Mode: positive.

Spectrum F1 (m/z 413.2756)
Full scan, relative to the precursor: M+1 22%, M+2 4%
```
- 70.0650 → 100 [C4H8N+]
- 72.0806 → 29 [C4H10N+]
- 169.1333 → 30 [C9H17N2O+]
- 171.1491 → 4 [C9H19N2O+]
- 197.1284 → 14 [C10H17N2O2+]
```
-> Likely formula C20H36N4O5 ([M+H]+, ion C20H37N4O5+). Class: Polypeptides. (p = 1.00). Eluted at 146 s. Collision energy 50.
Possible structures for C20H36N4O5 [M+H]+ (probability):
CC(C)C(NC(=O)C(NC(=O)C(NC(=O)C1CCCN1)C(C)C)C(C)C)C(=O)O (in silico) 0.20
something else 0.80

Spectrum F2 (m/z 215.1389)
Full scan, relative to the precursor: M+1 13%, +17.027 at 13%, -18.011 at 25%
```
- 70.0650 → 100 [C4H8N+ (loss of C6H11NO3)]
- 86.0965 → 3 [C5H12N+ (loss of C5H7NO3)]
```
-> Tentative: H-Pro-Val-OH (C10H18N2O3, [M+H]+), OC(=O)C(NC(=O)C1CCCN1)C(C)C, or a close isomer. Eluted at 146 s. Collision energy 50.

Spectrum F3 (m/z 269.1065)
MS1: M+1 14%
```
- 56.0494 → 12 [C3H6N+]
- 61.0107 → 7 [C2H5S+]
- 81.0445 → 14 [C4H5N2+ (loss of C7H12N2O2S)]
- 82.0523 → 15
- 83.0602 → 8 [C4H7N2+ (loss of C7H10N2O2S)]
- 93.0449 → 7 [C5H5N2+ (loss of C6H12N2O2S)]
- 95.0604 → 18 [C5H7N2+ (loss of C6H10N2O2S)]
- 104.0526 → 8 [C4H10NS+ (loss of C7H7N3O2)]
- 108.0560 → 3
- 110.0711 → 100 [C5H8N3+ (loss of C6H9NO2S)]
- 117.0368 → 5 [C5H9OS+ (loss of C6H8N4O)]
- 120.0555 → 12 [C6H6N3+ (loss of C5H11NO2S)]
- 121.0400 → 5 [C6H5N2O+ (loss of C5H12N2OS)]
- 136.0620 → 3
- 137.0652 → 4
- 141.0475 → 3
- 148.0868 → 33 [C8H10N3+ (loss of C3H7NO2S)]
- 165.0773 → 15 [C7H9N4O+ (loss of C4H8OS)]
- 166.0611 → 10 [C7H8N3O2+ (loss of C4H9NS)]
- 176.0820 → 6 [C9H10N3O+ (loss of C2H7NOS)]
- 193.0729 → 4
- 193.1083 → 20 [C9H13N4O+ (loss of C2H4OS)]
- 196.0900 → 9 [C9H14N3S+ (loss of C2H3NO2)]
- 221.1032 → 34 [C10H13N4O2+ (loss of CH4S)]
- 241.1117 → 8 [C10H17N4OS+ (loss of CO)]
- 252.0810 → 6
- 269.1060 → 34 [C11H17N4O2S+ (precursor)]
```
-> Likely formula C11H16N4O2S ([M+H]+, ion C11H17N4O2S+). Class: Carboxylic acids and derivatives. (p = 0.97). Eluted at 146 s. Collision energy 50.
Possible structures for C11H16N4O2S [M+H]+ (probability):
CSCCC1NC(=O)C(Cc2cnc[nH]2)NC1=O (in silico) 0.17
something else 0.83

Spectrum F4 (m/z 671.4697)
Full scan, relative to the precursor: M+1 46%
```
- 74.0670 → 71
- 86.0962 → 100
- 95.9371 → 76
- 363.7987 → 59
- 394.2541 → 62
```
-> Not annotated. Eluted at 146 s. Collision energy 50.

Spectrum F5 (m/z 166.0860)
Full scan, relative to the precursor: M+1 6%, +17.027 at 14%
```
- 83.0603 → 3
- 93.0448 → 3
- 95.0602 → 4
- 103.0541 → 14 [C8H7+ (loss of CH5NO2)]
- 110.0711 → 14
- 120.0806 → 100 [C8H10N+ (loss of CH2O2)]
```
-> Ion formula C9H12NO2+; adduct and structure open. Class: Carboxylic acids and derivatives. Possibly formed in the source. (p = 1.00). Eluted at 146 s. Collision energy 50.

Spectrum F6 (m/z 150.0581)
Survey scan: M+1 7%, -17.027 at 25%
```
- 56.0494 → 100 [C3H6N+ (loss of C2H6O2S)]
- 61.0106 → 66 [C2H5S+ (loss of C3H7NO2)]
- 74.0239 → 7 [C2H4NO2+ (loss of C3H8S)]
- 74.0600 → 7 [C3H8NO+ (loss of C2H4OS)]
- 87.0262 → 14 [C4H7S+ (loss of CH5NO2)]
- 102.0550 → 16 [C4H8NO2+ (loss of CH4S)]
- 104.0525 → 37 [C4H10NS+ (loss of CH2O2)]
- 133.0320 → 20 [C5H9O2S+ (loss of NH3)]
- 143.0010 → 6
```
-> Neutral formula C5H11NO2S ([M+H]+); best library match Methionine, SMILES CSCCC(N)C(=O)O. (Organic acids and derivatives > Carboxylic acids and derivatives). Eluted at 147 s. Collision energy 50.

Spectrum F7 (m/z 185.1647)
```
- 44.0493 → 14 [C2H6N+ (loss of C8H15NO)]
- 55.0541 → 17 [C4H7+ (loss of C6H14N2O)]
- 68.0497 → 4
- 69.0699 → 8 [C5H9+ (loss of C5H12N2O)]
- 70.0648 → 5 [C4H8N+ (loss of C6H13NO)]
- 72.0807 → 85 [C4H10N+ (loss of C6H11NO)]
- 86.0963 → 100 [C5H12N+ (loss of C5H9NO)]
- 139.1229 → 25 [C8H15N2+ (loss of C2H6O)]
```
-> Ion formula C10H21N2O+; adduct and structure open. Class: Carboxylic acids and derivatives. (p = 1.00). Eluted at 147 s. Collision energy 50.

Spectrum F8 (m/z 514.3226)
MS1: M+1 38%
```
- 70.0651 → 100 [C4H8N+]
- 72.0807 → 64 [C4H10N+]
- 74.0602 → 12 [C3H8NO+]
- 169.1335 → 15 [C9H17N2O+]
- 171.1126 → 23 [C8H15N2O2+]
- 171.1492 → 7 [C9H19N2O+]
- 197.1291 → 6 [C10H17N2O2+]
- 199.1081 → 16 [C9H15N2O3+]
- 298.1767 → 13 [C14H24N3O4+]
```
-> Likely formula C24H43N5O7 ([M+H]+, ion C24H44N5O7+). Class: Polypeptides. (p = 0.99). Eluted at 147 s. Collision energy 50.
Possible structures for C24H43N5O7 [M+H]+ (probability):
CC(C)C(NC(=O)C(NC(=O)C(NC(=O)C1CCCN1C(=O)C(N)C(C)O)C(C)C)C(C)C)C(=O)O (in silico) 0.22
something else 0.78

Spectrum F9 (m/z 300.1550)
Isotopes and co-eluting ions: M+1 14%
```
- 69.0700 → 15 [C5H9+]
- 70.0651 → 24 [C4H8N+]
- 72.0807 → 18 [C4H10N+]
- 85.0396 → 68 [C3H5N2O+]
- 86.0959 → 19 [C5H12N+]
- 113.0347 → 32 [C4H5N2O2+ (loss of C9H17NO3)]
- 113.1077 → 50 [C6H13N2+ (loss of C7H9NO5)]
- 141.1019 → 100 [C7H13N2O+ (loss of C6H9NO4)]
- 169.0971 → 47 [C8H13N2O2+ (loss of C5H9NO3)]
- 211.1076 → 76 [C10H15N2O3+ (loss of C3H7NO2)]
```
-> Likely formula C13H21N3O5 ([M+H]+, ion C13H22N3O5+). Class: Carboxylic acids and derivatives. (p = 0.92). Eluted at 147 s. Collision energy 50.

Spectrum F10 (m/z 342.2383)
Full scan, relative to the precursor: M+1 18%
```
- 70.0650 → 100 [C4H8N+]
- 86.0963 → 18 [C5H12N+]
- 183.1492 → 16 [C10H19N2O+ (loss of C7H13NO3)]
- 229.1549 → 6 [C11H21N2O3+ (loss of C6H11NO)]
```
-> Level 2: diprotin A | C17H31N3O4 | [M+H]+ | CCC(C)C(N)C(=O)N1CCCC1C(=O)NC(C(=O)O)C(C)CC Isomers are not excluded. Eluted at 147 s. Collision energy 50.

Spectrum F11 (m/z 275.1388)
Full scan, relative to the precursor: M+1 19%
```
- 70.0650 → 100 [C4H8N+]
- 132.0805 → 5 [C9H10N+ (loss of C6H9NO3)]
```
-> Likely formula C15H18N2O3 ([M+H]+, ion C15H19N2O3+). Class: Carboxylic acids and derivatives. (p = 0.99). Eluted at 147 s. Collision energy 50.
Possible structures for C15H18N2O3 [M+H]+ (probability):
O=C(O)C1Cc2ccccc2CN1C(=O)C1CCCN1 0.15
something else 0.85

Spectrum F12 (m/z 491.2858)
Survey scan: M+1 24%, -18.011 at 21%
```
- 70.0650 → 100 [C4H8N+]
- 72.0810 → 5 [C4H10N+]
- 86.0965 → 8 [C5H12N+]
- 119.0483 → 3
- 136.0755 → 17 [C8H10NO+]
- 229.1551 → 16 [C11H21N2O3+]
- 279.1340 → 3
```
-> Likely formula C25H38N4O6 ([M+H]+, ion C25H39N4O6+). (p = 0.99). Eluted at 148 s. Collision energy 50.
Possible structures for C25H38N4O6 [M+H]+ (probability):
CC(C)CC(NC(=O)C(N)C(C)C)C(=O)N1CCCC1C(=O)NC(Cc1ccc(O)cc1)C(=O)O (in silico) 0.07
CCC(C)C(NC(=O)C(N)C(C)C)C(=O)N1CCCC1C(=O)NC(Cc1ccc(O)cc1)C(=O)O (in silico) 0.05
something else 0.88

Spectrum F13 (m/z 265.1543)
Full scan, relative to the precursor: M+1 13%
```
- 72.0807 → 12 [C4H10N+ (loss of C10H11NO3)]
- 103.0542 → 8 [C8H7+ (loss of C6H14N2O3)]
- 120.0806 → 100 [C8H10N+ (loss of C6H11NO3)]
```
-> Ion formula C14H21N2O3+; adduct and structure open. Class: Carboxylic acids and derivatives. (p = 1.00). Eluted at 148 s. Collision energy 50.

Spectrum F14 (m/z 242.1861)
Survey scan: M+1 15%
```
- 67.0542 → 7 [C5H7+ (loss of C7H17N3O2)]
- 69.0697 → 16 [C5H9+ (loss of C7H15N3O2)]
- 70.0651 → 4
- 73.0397 → 4
- 84.0807 → 68 [C5H10N+ (loss of C7H14N2O2)]
- 85.0395 → 34 [C3H5N2O+ (loss of C9H19NO)]
- 86.0963 → 47 [C5H12N+ (loss of C7H12N2O2)]
- 95.0492 → 3
- 96.0807 → 11 [C6H10N+ (loss of C6H14N2O2)]
- 112.0756 → 23 [C6H10NO+ (loss of C6H14N2O)]
- 113.0346 → 11 [C4H5N2O2+ (loss of C8H19N)]
- 113.1072 → 34 [C6H13N2+ (loss of C6H11NO2)]
- 114.0426 → 4
- 129.1027 → 6 [C6H13N2O+ (loss of C6H11NO)]
- 141.1022 → 44 [C7H13N2O+ (loss of C5H11NO)]
- 152.1432 → 17 [C10H18N+ (loss of C2H6N2O2)]
- 169.0975 → 6 [C8H13N2O2+ (loss of C4H11N)]
- 170.1045 → 4
- 197.1647 → 33 [C11H21N2O+ (loss of CH3NO)]
- 225.1597 → 100 [C12H21N2O2+ (loss of NH3)]
- 242.1857 → 22 [C12H24N3O2+ (precursor)]
```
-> Likely formula C12H23N3O2 ([M+H]+, ion C12H24N3O2+). (p = 0.74). Eluted at 148 s. Collision energy 50.
Possible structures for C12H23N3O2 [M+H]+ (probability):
3-(4-aminobutyl)-6-(2-methylpropyl)piperazine-2,5-dione, CC(C)CC1NC(=O)C(CCCCN)NC1=O 0.34
3-(4-aminobutyl)-6-[(2S)-butan-2-yl]piperazine-2,5-dione, CCC(C)C1NC(=O)C(CCCCN)NC1=O (in silico) 0.12
something else 0.54

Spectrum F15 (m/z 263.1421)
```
- 56.0494 → 21 [C3H6N+]
- 61.0106 → 14 [C2H5S+]
- 69.0695 → 3
- 70.0650 → 100 [C4H8N+ (loss of C7H15NO3S)]
- 86.0963 → 25 [C5H12N+ (loss of C6H11NO3S)]
- 104.0527 → 14 [C4H10NS+ (loss of C7H13NO3)]
- 116.0706 → 16 [C5H10NO2+ (loss of C6H13NOS)]
- 120.0807 → 30 [C8H10N+ (loss of C3H13NO3S)]
```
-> Likely formula C11H22N2O3S ([M+H]+, ion C11H23N2O3S+). Class: Carboxylic acids and derivatives. (p = 0.99). Eluted at 148 s. Collision energy 50.
Possible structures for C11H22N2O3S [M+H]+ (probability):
methionylisoleucine, CCC(C)C(NC(=O)C(N)CCSC)C(=O)O 0.42
something else 0.58

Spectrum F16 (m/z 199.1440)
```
- 55.0541 → 4
- 69.0698 → 5 [C5H9+ (loss of C5H10N2O2)]
- 70.0651 → 5 [C4H8N+ (loss of C6H11NO2)]
- 72.0807 → 33 [C4H10N+ (loss of C6H9NO2)]
- 85.0760 → 5 [C4H9N2+ (loss of C6H10O2)]
- 86.0963 → 100 [C5H12N+ (loss of C5H7NO2)]
- 97.0764 → 3
- 153.1386 → 14 [C9H17N2+ (loss of CH2O2)]
- 199.1440 → 9 [C10H19N2O2+ (precursor)]
```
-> Ion formula C10H19N2O2+; adduct and structure open. (p = 1.00). Eluted at 148 s. Collision energy 50.
Possible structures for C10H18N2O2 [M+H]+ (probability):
3,6-Diisopropylpiperazine-2,5-dione, CC(C)C1NC(=O)C(C(C)C)NC1=O 0.22
3-propan-2-yl-6-propylpiperazine-2,5-dione, CCCC1NC(=O)C(C(C)C)NC1=O 0.14
something else 0.64

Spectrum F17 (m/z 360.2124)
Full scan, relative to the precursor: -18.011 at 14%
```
- 56.0493 → 5 [C3H6N+]
- 70.0650 → 100 [C4H8N+]
- 72.0808 → 9 [C4H10N+]
- 84.0443 → 4 [C4H6NO+]
- 86.0963 → 20 [C5H12N+]
- 104.0525 → 6
- 153.1021 → 13 [C8H13N2O+]
- 201.1029 → 5
- 215.1389 → 3
- 263.1391 → 7 [C14H19N2O3+ (loss of C2H11NO3)]
```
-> Likely formula C16H29N3O6 ([M+H]+, ion C16H30N3O6+). (p = 0.93). Eluted at 148 s. Collision energy 50.

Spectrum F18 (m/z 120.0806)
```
- 56.0494 → 10 [C3H6N+ (loss of C5H4)]
- 74.0599 → 10
- 77.0385 → 3 [C6H5+ (loss of C2H5N)]
- 91.0542 → 7 [C7H7+ (loss of CH3N)]
- 93.0698 → 10 [C7H9+ (loss of HCN)]
- 103.0541 → 53 [C8H7+ (loss of NH3)]
- 105.0446 → 2
- 120.0806 → 100 [C8H10N+ (precursor)]
```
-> Ion formula C8H10N+; adduct and structure open. (p = 1.00). Eluted at 149 s. Collision energy 50.

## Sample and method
Instrument: Thermo Orbitrap Exploris 240
Sample: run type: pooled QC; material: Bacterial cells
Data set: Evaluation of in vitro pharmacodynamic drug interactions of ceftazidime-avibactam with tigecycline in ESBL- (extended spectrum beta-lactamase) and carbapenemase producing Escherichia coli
